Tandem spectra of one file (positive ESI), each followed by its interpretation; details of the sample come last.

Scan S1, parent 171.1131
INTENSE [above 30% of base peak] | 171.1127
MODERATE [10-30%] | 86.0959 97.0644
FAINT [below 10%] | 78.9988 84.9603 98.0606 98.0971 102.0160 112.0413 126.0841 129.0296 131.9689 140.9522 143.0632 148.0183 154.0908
Ion C8H15N2O2+, likely [M+H]+ of C8H14N2O2; structure open. (p = 0.93). RT = 0.9 min.
Fragment ions: 86.0959 C5H12N+ (loss of C3H3NO2); 97.0644 C6H9O+ (loss of C2H6N2O); 98.0606 C5H8NO+ (loss of C3H7NO); 98.0971 C6H12N+ (loss of C2H3NO2); 171.1127 C8H15N2O2+ precursor
Structure candidates for C8H14N2O2 [M+H]+, most likely first: 3-butylpiperazine-2,5-dione, CCCCC1NC(=O)CNC1=O (0.04); 1-methyl-6-propylpiperazine-2,5-dione, CCCC1C(=O)NCC(=O)N1C (0.03); 3-methyl-3-propan-2-ylpiperazine-2,5-dione, CC(C)C1(C)NC(=O)CNC1=O (0.03); something else (0.90)

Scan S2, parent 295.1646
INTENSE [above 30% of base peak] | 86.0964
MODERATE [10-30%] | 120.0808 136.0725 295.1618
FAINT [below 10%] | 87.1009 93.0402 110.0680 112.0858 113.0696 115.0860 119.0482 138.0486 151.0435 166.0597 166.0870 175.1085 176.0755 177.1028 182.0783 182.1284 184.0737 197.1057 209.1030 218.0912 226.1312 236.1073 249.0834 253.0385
Ion C15H23N2O4+, likely [M+H]+ of C15H22N2O4; structure open. Class: Carboxylic acids and derivatives. (p = 0.92). RT = 0.9 min.
Fragment ions: 86.0964 C5H12N+; 115.0860 C5H11N2O+; 119.0482 C8H7O+; 120.0808 C8H10N+; 175.1085 C7H15N2O3+; 177.1028 C10H13N2O+; 197.1057 C13H13N2+ (loss of C2H10O4); 295.1618 C15H23N2O4+ precursor
Structure candidates for C15H22N2O4 [M+H]+, most likely first: H-Leu-Tyr-OH, CC(C)CC(N)C(=O)NC(Cc1ccc(O)cc1)C(=O)O (0.20); Ile-Tyr, CCC(C)C(N)C(=O)NC(Cc1ccc(O)cc1)C(=O)O (0.07); something else (0.73)

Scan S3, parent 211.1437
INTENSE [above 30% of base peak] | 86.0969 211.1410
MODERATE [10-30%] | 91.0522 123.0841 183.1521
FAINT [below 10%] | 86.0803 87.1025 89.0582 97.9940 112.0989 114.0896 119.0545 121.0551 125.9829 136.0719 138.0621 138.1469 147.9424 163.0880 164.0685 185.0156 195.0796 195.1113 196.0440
Not annotated. RT = 1.0 min

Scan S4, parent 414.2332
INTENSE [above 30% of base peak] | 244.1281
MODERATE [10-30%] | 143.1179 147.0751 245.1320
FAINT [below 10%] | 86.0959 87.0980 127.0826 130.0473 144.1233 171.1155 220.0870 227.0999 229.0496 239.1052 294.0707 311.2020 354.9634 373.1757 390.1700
Ion C18H32N5O6+, likely [M+H]+ of C18H31N5O6; structure open. (p = 0.95). RT = 1.1 min.
Fragment ions: 86.0959 C5H12N+; 143.1179 C7H15N2O+; 147.0751 C5H11N2O3+; 244.1281 C10H18N3O4+
Structure candidates for C18H31N5O6 [M+H]+, most likely first: CCC(C)C(NC(=O)CN)C(=O)N1CCCC1C(=O)NC(CCC(N)=O)C(=O)O (in silico) (0.11); CC(C)CC(NC(=O)CN)C(=O)N1CCCC1C(=O)NC(CCC(N)=O)C(=O)O (in silico) (0.05); something else (0.84)

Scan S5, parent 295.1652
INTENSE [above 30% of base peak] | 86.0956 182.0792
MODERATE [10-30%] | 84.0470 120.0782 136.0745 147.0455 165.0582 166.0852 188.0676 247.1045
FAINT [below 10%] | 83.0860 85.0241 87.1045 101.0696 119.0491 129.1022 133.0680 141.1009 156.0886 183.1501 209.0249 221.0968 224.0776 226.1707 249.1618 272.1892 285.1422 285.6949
Ion C15H23N2O4+, likely [M+H]+ of C15H22N2O4; structure open. Class: Carboxylic acids and derivatives. (p = 0.93). RT = 1.1 min.
Fragment ions: 83.0860 C6H11+; 86.0956 C5H12N+; 101.0696 C4H9N2O+; 119.0491 C8H7O+; 129.1022 C6H13N2O+; 136.0745 C8H10NO+; 141.1009 C7H13N2O+; 166.0852 C9H12NO2+; 183.1501 C10H19N2O+
Structure candidates for C15H22N2O4 [M+H]+, most likely first: H-Leu-Tyr-OH, CC(C)CC(N)C(=O)NC(Cc1ccc(O)cc1)C(=O)O (0.20); Ile-Tyr, CCC(C)C(N)C(=O)NC(Cc1ccc(O)cc1)C(=O)O (0.05); 2-(2-aminohexanoylamino)-3-(4-hydroxyphenyl)propanoic acid, CCCCC(N)C(=O)NC(Cc1ccc(O)cc1)C(=O)O (in silico) (0.03); something else (0.72)

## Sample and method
Study organism: Homo sapiens
Acquired on: maXis
Setting: anaerobic
Strain: Lachnospiraceae sp. F0167
Medium: reinforced clostridial medium
Method: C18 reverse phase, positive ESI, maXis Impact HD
Material: culture supernatant
Extract: SPE, 100% methanol elution
Project: HMP cultures full set
Accession: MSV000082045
